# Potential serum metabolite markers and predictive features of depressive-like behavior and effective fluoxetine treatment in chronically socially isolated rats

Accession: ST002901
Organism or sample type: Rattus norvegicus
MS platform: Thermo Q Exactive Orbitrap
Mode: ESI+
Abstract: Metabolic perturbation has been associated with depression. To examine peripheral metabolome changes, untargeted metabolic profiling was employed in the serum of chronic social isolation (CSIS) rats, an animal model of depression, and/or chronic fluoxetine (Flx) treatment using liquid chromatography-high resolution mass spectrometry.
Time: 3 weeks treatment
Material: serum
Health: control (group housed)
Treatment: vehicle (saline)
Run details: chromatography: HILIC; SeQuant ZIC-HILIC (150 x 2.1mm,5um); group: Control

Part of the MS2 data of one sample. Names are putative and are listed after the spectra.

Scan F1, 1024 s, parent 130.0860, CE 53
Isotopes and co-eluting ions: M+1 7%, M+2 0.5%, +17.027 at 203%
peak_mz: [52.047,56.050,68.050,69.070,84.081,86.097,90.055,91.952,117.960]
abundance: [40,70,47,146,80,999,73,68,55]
ion: [null,"C3H6N+ (C3H6O2 lost)","C4H6N+ (C2H6O2 lost)","C5H9+ (CH3NO2 lost)","C5H10N+ (CH2O2 lost)","C5H12N+ (CO2 lost)","C3H8NO2+ (C3H4 lost)",null,null]
Scan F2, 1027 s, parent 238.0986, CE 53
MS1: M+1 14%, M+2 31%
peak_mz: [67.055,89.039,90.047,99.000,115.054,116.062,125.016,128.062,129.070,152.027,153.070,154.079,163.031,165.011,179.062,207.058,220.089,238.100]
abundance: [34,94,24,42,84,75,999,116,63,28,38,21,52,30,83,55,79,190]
ion: ["C5H7+","C7H5+",null,"C5H4Cl+","C9H7+",null,"C7H6Cl+ chlorobenzyl","C10H8+•","C10H9+","C8H7ClN+ (C5H10O lost)",null,null,"C10H8Cl+ (C3H9NO lost)","C9H6ClO+ (C4H11N lost)",null,null,null,"C13H17ClNO+ precursor"]
Scan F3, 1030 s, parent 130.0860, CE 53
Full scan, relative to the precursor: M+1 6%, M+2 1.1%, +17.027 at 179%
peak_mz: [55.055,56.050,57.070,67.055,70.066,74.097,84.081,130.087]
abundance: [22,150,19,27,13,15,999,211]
ion: [null,"C3H6N+ (C3H6O2 lost)",null,null,null,null,"C5H10N+ (CH2O2 lost)","C6H12NO2+ precursor"]
Scan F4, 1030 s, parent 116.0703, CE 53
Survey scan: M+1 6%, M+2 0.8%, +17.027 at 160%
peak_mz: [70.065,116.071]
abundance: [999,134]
ion: ["C4H8N+ (CH2O2 lost)","C5H10NO2+ precursor"]
Scan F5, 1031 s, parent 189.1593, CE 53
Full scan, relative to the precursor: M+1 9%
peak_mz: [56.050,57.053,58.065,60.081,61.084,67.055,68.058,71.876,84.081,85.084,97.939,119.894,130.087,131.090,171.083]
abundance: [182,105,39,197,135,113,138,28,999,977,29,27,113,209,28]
ion: ["C3H6N+",null,null,"C3H10N+",null,"C5H7+",null,null,"C5H10N+",null,null,null,"C6H12NO2+ (C3H9N lost)",null,null]

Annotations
F1 (130.0860): Ion formula C6H12NO2+; adduct and structure open. May be an in-source fragment. Estimated probability 1.00.
F2 (238.0986): Putatively Ketamine (C13H16ClNO, [M+H]+): Clc1ccccc1C1(NC)CCCCC1=O
F3 (130.0860): Ion formula C6H12NO2+; adduct and structure open. Class: Carboxylic acids and derivatives. May be an in-source fragment. Estimated probability 1.00.
F4 (116.0703): Ion formula C5H10NO2+; adduct and structure open. Another ion of the same compound would help confirm this.
F5 (189.1593): Ion formula C9H21N2O2+; adduct and structure open. Estimated probability 1.00.
